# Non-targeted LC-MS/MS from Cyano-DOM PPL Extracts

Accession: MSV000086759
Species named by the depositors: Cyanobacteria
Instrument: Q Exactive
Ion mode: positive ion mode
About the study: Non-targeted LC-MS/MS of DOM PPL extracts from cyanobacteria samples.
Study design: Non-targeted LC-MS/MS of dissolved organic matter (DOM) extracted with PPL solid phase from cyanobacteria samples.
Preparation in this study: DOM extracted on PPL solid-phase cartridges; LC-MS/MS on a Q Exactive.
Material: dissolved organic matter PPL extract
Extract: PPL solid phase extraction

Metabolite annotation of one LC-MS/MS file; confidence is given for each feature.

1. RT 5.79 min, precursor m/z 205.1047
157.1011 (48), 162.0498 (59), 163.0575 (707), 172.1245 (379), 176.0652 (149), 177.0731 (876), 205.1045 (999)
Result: Ion formula probably C13H17S+. (p = 0.85).
Annotated peaks: 157.1011: C12H13+ (loss of CH4S) | 163.0575: C10H11S+ (loss of C3H6) | 172.1245: C13H16+• | 176.0652: C11H12S+• | 177.0731: C11H13S+ (loss of C2H4) | 205.1045: C13H17S+ (precursor)

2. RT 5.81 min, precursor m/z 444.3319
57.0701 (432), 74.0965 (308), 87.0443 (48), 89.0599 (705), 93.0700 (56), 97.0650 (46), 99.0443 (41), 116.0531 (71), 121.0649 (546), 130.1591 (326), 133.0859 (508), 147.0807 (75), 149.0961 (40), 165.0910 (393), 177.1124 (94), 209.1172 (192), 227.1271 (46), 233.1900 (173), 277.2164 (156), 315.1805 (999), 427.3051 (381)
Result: Ion formula C24H46NO6+; adduct and structure open. Likely class: Benzene and substituted derivatives. (p = 1.00).
Annotated peaks: 57.0701: C4H9+ | 87.0443: C4H7O2+ | 93.0700: C7H9+ | 97.0650: C6H9O+ | 99.0443: C5H7O2+ | 121.0649: C8H9O+ | 147.0807: C10H11O+ | 149.0961: C10H13O+ | 165.0910: C10H13O2+ | 209.1172: C12H17O3+ | 227.1271: C12H19O4+ | 233.1900: C16H25O+ | 315.1805: C16H27O6+ | 427.3051: C24H43O6+ (loss of NH3)

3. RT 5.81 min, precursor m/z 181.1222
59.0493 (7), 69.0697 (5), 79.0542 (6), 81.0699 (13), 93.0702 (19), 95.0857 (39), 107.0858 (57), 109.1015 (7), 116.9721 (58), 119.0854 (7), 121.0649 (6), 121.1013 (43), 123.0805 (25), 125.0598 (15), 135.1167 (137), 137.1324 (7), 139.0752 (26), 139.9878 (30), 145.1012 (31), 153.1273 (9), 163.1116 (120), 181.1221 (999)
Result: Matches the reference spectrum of Dihydroactinidiolide. Formula C11H16O2, ion [M+H]+, structure CC1(C)CCCC2(C)OC(=O)C=C12.
Annotated peaks: 59.0493: C3H7O+ | 69.0697: C5H9+ | 81.0699: C6H9+ | 93.0702: C7H9+ (loss of C4H8O2) | 95.0857: C7H11+ (loss of C4H6O2) | 107.0858: C8H11+ (loss of C3H6O2) | 109.1015: C8H13+ (loss of C3H4O2) | 119.0854: C9H11+ (loss of C2H6O2) | 121.1013: C9H13+ (loss of C2H4O2) | 123.0805: C8H11O+ (loss of C3H6O) | 125.0598: C7H9O2+ (loss of C4H8) | 135.1167: C10H15+ (loss of CH2O2) | 137.1324: C10H17+ (loss of CO2) | 139.0752: C8H11O2+ (loss of C3H6) | 145.1012: C11H13+ (loss of 2 H2O) | 153.1273: C10H17O+ (loss of CO) | 163.1116: C11H15O+ (loss of H2O) | 181.1221: C11H17O2+ (precursor)
